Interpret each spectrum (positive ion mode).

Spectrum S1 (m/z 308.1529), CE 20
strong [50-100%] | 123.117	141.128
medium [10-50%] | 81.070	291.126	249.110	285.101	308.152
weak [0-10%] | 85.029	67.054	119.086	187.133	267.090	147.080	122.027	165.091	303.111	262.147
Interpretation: The ion is C13H26NO5S+.
Assigned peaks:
  308.152: C13H26NO5S+ precursor
  291.126: C13H23O5S+ loss of NH3
  187.133: C10H19O3+ loss of C3H7NO2S
  141.128: C9H17O+ loss of C4H9NO4S
  123.117: C9H15+ loss of C4H11NO5S
  119.086: C9H11+ loss of C4H15NO5S
  85.029: C4H5O2+
  81.070: C6H9+
  67.054: C5H7+

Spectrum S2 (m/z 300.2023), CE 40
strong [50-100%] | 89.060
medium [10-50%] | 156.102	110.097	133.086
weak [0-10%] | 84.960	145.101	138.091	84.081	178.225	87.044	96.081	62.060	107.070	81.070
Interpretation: The ion is C12H30NO7+.
Assigned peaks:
  156.102: C8H14NO2+ loss of C4H16O5
  145.101: C11H13+ loss of CH17NO7
  133.086: C6H13O3+ loss of C6H17NO4
  89.060: C4H9O2+

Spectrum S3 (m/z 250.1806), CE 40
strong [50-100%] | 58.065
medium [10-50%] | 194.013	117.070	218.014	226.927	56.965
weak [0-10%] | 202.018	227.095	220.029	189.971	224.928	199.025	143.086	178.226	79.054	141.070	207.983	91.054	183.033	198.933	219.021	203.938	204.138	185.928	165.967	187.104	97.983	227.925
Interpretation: The ion is C15H24NO2+.
Chance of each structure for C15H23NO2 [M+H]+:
  N,O-Desmethyltramadol, CN(C)CC1CCCCC1(O)c1cccc(O)c1, p=0.32
  other, p=0.68
Assigned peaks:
  204.138: C13H18NO+ loss of C2H6O
  117.070: C9H9+ loss of C6H15NO2
  91.054: C7H7+ loss of C8H17NO2
  79.054: C6H7+ loss of C9H17NO2
  58.065: C3H8N+ loss of C12H16O2

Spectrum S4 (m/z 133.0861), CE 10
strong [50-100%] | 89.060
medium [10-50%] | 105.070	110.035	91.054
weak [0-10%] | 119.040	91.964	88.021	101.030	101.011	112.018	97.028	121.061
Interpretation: The ion is C6H13O3+. Possibly formed in the source.
Assigned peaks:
  89.060: C4H9O2+ loss of C2H4O

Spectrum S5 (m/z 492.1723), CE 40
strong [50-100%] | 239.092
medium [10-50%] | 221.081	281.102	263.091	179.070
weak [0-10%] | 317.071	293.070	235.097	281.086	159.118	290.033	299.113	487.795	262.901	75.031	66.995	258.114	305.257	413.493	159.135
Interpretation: C20H30NO13+; most likely C20H26O13 as [M+NH4]+. No structure assigned.
Assigned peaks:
  281.102: C14H17O6+
  263.091: C14H15O5+
  239.092: C12H15O5+
  235.097: C13H15O4+
  221.081: C12H13O4+
  179.070: C10H11O3+
  159.118: C12H15+

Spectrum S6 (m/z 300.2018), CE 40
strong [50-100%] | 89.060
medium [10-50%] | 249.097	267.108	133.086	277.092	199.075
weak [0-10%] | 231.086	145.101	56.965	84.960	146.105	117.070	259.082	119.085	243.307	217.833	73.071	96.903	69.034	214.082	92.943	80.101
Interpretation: Hexaethylene glycol, OCCOCCOCCOCCOCCOCCO or a close isomer (C12H26O7, [M+NH4]+).
Chance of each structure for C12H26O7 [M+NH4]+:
  Hexaethylene glycol, OCCOCCOCCOCCOCCOCCO, p=0.44
  other, p=0.56
Assigned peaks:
  145.101: C11H13+ loss of CH17NO7
  133.086: C6H13O3+ loss of C6H17NO4
  89.060: C4H9O2+

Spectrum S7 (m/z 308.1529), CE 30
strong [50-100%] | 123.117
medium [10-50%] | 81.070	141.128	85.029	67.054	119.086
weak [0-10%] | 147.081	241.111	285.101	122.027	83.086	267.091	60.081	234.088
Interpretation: The ion is C13H26NO5S+.
Assigned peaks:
  241.111: C9H21O5S+ loss of C4H5N
  147.081: C10H11O+ loss of C3H15NO4S
  141.128: C9H17O+ loss of C4H9NO4S
  123.117: C9H15+ loss of C4H11NO5S
  119.086: C9H11+ loss of C4H15NO5S
  85.029: C4H5O2+
  81.070: C6H9+
  67.054: C5H7+

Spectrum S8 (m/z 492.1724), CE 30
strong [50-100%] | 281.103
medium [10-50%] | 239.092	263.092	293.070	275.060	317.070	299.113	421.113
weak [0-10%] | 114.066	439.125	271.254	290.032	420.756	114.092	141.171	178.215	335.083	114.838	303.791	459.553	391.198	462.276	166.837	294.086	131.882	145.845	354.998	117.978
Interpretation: C20H30NO13+; most likely C20H26O13 as [M+NH4]+. No structure assigned.
Assigned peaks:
  439.125: C20H23O11+ loss of 2 H2O + NH3
  421.113: C20H21O10+ loss of H9NO3
  335.083: C9H19O13+ loss of C11H11N
  299.113: C14H19O7+ loss of C6H11NO6
  281.103: C14H17O6+
  263.092: C14H15O5+
  239.092: C12H15O5+

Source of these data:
Species named by the depositors: Homo sapiens
Data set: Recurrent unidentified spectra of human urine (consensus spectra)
